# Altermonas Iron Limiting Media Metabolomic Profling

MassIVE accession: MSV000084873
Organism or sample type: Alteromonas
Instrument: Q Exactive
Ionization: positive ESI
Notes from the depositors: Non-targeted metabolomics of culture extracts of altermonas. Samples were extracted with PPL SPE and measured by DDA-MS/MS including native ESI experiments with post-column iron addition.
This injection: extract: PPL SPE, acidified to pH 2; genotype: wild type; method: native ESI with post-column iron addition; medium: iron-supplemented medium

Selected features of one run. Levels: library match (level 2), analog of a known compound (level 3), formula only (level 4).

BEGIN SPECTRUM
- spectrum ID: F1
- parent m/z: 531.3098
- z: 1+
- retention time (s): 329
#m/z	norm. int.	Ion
514.2854	21.4	C26H44NO7S+
496.2731	90.9	C26H42NO6S+
478.2622	81.5	C26H40NO5S+
460.2512	51.9	C26H38NO4S+
353.2467	31.7
335.2370	100.0
317.2264	42.3
307.2430	9.2
253.1590	15.1
235.1479	14.4
227.1429	24.9	C16H19O+
209.1332	13.3	C16H17+
199.1485	11.0	C15H19+
126.0223	23.6	C2H8NO3S+
END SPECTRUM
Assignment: Level 3: related to the [M+NH4]+ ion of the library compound, CC(CCC(=O)O)C1CCC2C3C(O)CC4CC(NCCS(=O)(=O)O)CCC4(C)C3CC(O)C12C, with -H2 (-2.0157 Da). So [M+NH4]+ of C26H43NO7S. The scaffold is a hypothesis.

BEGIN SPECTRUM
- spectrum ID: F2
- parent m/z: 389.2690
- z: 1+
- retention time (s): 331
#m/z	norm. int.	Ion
389.2686	11.8	precursor
371.2581	38.7	C24H35O3+
353.2476	100.0	C24H33O2+
335.2370	71.4	C24H31O+
317.2264	26.9	C24H29+
271.1693	21.0	C18H23O2+
253.1587	17.0
245.1537	17.4	C16H21O2+
235.1482	16.7
227.1432	13.0	C16H19O+
225.1636	9.1	C17H21+
209.1325	12.6	C16H17+
157.1013	9.0	C12H13+
95.0861	9.0	C7H11+
END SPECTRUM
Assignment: Composition C24H37O4+; not identified further. Likely class: Steroids and steroid derivatives.

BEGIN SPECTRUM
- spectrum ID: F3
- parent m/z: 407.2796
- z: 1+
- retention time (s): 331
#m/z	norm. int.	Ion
389.2688	9.8	C24H37O4+
371.2582	31.3	C24H35O3+
353.2477	100.0	C24H33O2+
335.2371	49.1	C24H31O+
317.2266	22.3	C24H29+
307.2421	27.4	C23H31+
271.1693	20.7
253.1588	15.7
245.1537	15.3	C16H21O2+
243.1381	24.8
235.1482	17.5
227.1431	11.3
213.1639	9.6	C16H21+
145.1013	10.0	C11H13+
END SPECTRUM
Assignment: [M+H]+, C24H38O5, CC(CCC(=O)O)C1CCC2C3C(O)CC4CC(O)CCC4(C)C3CC(=O)C12C, 3-alpha-7-beta-12-keto [level 2]. Compound class: Steroids and steroid derivatives.

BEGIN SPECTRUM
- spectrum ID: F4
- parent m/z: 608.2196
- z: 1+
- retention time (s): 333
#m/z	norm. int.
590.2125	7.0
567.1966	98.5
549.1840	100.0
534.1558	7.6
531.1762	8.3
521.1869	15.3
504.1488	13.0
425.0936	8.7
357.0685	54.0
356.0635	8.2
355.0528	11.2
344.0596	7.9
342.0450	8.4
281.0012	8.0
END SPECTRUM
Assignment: No annotation.

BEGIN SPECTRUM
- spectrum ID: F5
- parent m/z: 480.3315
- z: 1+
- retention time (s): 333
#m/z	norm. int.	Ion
444.3104	26.4	C27H42NO4+
426.3004	100.0	C27H40NO3+
337.2527	67.7	C24H33O+
321.1831	9.6
319.2426	39.9	C24H31+
227.1788	9.4	C17H23+
227.1435	16.7	C16H19O+
213.1643	14.5	C16H21+
209.1326	22.4	C16H17+
199.1485	12.3	C15H19+
178.1230	14.6
172.0972	14.9	C8H14NO3+ (piece *C(C)CCC(=O)NC(C)C(=O)O)
90.0556	43.7	C3H8NO2+
86.0970	6.3
END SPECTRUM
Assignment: Ala-CA, C27H45NO6, [M+H]+, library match (level 2). SMILES CC(NC(=O)CCC(C)C1CCC2C3C(O)CC4CC(O)CCC4(C)C3CC(O)C12C)C(=O)O

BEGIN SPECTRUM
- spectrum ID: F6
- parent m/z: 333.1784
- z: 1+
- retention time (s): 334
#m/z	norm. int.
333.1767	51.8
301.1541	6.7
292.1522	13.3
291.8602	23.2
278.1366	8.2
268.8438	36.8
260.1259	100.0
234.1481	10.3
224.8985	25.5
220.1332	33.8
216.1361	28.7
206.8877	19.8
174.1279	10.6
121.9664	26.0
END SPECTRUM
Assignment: Unassigned.

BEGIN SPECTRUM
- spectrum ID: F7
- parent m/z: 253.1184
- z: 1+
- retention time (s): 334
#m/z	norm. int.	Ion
253.1182	9.8	precursor
212.1474	5.3
207.1128	100.0	C11H15N2O2+
189.1021	2.6
151.0501	2.2
140.0342	13.7	C6H6NO3+
139.0502	56.3	C6H7N2O2+
112.0396	4.1	C5H6NO2+
86.0970	15.6	C5H12N+
END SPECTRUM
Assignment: Likely formula C12H16N2O4 ([M+H]+, ion C12H17N2O4+). Likely class: Carboxylic acids and derivatives.
Ranked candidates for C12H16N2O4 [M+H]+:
CCC(C)C(NC(=O)c1ncccc1O)C(=O)O 0.16
not listed 0.84

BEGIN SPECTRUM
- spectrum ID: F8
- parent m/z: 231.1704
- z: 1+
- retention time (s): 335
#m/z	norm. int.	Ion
231.1707	10.9	precursor
213.1104	5.4
199.1078	14.3
185.1680	3.4
185.1536	2.9
132.1021	8.0	C6H14NO2+
130.0503	2.6
118.0866	3.3
117.0914	3.2
99.0810	2.7
87.1003	2.8
87.0811	2.1
86.0971	100.0	C5H12N+
86.0607	20.5	C4H8NO+
END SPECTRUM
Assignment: Composition C11H23N2O3+; not identified further. Likely class: Carboxylic acids and derivatives.

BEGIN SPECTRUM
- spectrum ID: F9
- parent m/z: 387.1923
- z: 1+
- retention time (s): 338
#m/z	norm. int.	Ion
387.1920	27.1	precursor
369.2436	2.1
341.1859	8.4	C20H25N2O3+
222.1132	2.2
194.1178	100.0	C11H16NO2+
125.0600	60.7	C7H9O2+
115.0868	2.7
97.0653	8.0	C6H9O+
86.0971	5.3	C5H12N+
81.0706	9.0	C6H9+
79.0549	15.7	C6H7+
END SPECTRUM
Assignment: Likely formula C21H26N2O5 ([M+H]+, ion C21H27N2O5+). Likely class: Carboxylic acids and derivatives.

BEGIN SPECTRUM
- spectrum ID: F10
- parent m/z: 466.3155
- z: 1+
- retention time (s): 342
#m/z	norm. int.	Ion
430.2950	19.4	C26H40NO4+
412.2849	100.0	C26H38NO3+
337.2527	67.2	C24H33O+
319.2425	37.6	C24H31+
227.1793	11.0	C17H23+
227.1431	19.5	C16H19O+
213.1637	13.1	C16H21+
209.1326	24.3	C16H17+
199.1485	12.4	C15H19+
185.1325	5.3	C14H17+
159.1169	6.9	C12H15+
158.0812	15.9	C7H12NO3+ (piece *C(C)CCC(=O)NCC(=O)O)
157.1011	7.4	C12H13+
76.0400	20.3	C2H6NO2+
END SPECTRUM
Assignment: Putatively glycocholic acid (C26H43NO6, [M+H]+): CC(CCC(=O)NCC(=O)O)C1CCC2C3C(O)CC4CC(O)CCC4(C)C3CC(O)C12C. Belongs to Steroids and steroid derivatives.

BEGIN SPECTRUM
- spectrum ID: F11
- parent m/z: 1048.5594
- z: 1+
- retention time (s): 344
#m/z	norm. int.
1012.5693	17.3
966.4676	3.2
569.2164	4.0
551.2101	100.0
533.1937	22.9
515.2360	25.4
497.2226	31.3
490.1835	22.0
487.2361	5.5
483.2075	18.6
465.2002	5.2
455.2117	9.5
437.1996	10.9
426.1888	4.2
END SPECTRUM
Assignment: Unknown.

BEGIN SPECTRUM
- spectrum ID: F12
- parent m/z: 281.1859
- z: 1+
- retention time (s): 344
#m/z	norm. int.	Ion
281.1861	100.0	precursor
263.1754	11.7	C15H23N2O2+
249.1607	2.4
237.1962	85.4	C14H25N2O+
235.1806	23.9	C14H23N2O+
195.1494	10.1	C11H19N2O+
194.1414	4.9
181.1336	13.0	C10H17N2O+
167.1180	68.0	C9H15N2O+
166.1101	6.9
151.0866	4.2	C8H11N2O+
136.1122	4.2	C9H14N+
125.0711	15.3	C6H9N2O+
122.0967	22.9	C8H12N+
END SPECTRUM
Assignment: Composition C15H25N2O3+; not identified further.

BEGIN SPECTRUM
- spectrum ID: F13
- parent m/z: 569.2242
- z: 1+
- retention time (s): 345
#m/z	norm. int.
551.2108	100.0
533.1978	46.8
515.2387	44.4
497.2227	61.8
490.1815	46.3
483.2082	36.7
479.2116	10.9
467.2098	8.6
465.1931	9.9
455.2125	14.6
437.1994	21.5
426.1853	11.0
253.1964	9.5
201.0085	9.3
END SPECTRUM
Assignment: No annotation.

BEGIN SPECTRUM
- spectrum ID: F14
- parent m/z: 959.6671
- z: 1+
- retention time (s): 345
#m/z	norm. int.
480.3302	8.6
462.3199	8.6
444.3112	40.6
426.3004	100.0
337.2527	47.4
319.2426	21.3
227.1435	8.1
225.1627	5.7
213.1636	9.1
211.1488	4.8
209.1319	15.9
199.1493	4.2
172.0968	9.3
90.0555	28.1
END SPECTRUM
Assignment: Unknown.

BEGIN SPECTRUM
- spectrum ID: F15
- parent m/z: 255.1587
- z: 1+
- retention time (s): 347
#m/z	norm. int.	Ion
255.1582	15.4	precursor
214.1632	10.7
195.1380	100.0	C12H19O2+
193.1588	3.7
191.1431	3.8
167.1431	8.0	C11H19O+
151.1482	10.5	C11H19+
149.1326	10.8	C11H17+
139.0754	10.9	C8H11O2+
137.0962	5.6	C9H13O+
135.0806	3.2
125.0963	3.9
109.1016	15.7	C8H13+
95.0860	3.9
END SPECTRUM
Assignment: Likely formula C14H22O4 ([M+H]+, ion C14H23O4+).

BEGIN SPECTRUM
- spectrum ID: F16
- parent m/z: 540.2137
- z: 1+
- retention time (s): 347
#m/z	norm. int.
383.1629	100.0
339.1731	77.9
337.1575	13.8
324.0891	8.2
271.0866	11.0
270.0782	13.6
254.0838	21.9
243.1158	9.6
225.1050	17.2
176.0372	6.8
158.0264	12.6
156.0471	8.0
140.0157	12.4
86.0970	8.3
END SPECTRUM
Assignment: Unassigned.

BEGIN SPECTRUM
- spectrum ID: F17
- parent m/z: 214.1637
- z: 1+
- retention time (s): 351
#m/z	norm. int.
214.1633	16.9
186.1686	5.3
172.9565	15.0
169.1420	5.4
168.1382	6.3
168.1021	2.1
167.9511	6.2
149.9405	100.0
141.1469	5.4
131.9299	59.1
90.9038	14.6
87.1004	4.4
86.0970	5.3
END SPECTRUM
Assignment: Not annotated.

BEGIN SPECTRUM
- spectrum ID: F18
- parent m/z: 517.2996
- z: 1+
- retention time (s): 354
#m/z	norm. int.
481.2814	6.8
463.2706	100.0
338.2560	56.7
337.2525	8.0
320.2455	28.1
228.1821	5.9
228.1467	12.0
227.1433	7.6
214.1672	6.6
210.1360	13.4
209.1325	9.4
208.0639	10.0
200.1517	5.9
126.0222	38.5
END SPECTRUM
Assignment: No confident match or formula.

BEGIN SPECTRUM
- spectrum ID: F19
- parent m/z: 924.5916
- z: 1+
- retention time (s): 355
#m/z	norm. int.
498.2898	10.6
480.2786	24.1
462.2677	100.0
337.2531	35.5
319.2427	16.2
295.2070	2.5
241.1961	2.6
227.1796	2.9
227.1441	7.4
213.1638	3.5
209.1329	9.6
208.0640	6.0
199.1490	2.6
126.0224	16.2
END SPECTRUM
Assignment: No confident match or formula.

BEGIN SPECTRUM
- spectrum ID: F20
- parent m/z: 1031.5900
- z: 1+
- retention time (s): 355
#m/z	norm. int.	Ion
498.2886	9.5
480.2780	25.0
462.2675	100.0	C26H40NO4S+
337.2527	39.9
319.2421	19.1
241.1951	2.4
227.1786	4.2
227.1432	8.7	C16H19O+
213.1639	4.1	C16H21+
209.1326	10.4
208.0639	6.5	C7H14NO4S+
199.1483	4.2	C15H19+
159.1170	3.1
126.0222	17.3	C2H8NO3S+
END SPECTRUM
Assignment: Composition C52H91N2O14S2+; not identified further. Likely class: Steroids and steroid derivatives.
Ranked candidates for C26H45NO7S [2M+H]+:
Taurocholic acid, CC(CCC(=O)NCCS(=O)(=O)O)C1CCC2C3C(O)CC4CC(O)CCC4(C)C3CC(O)C12C 0.30
not listed 0.70
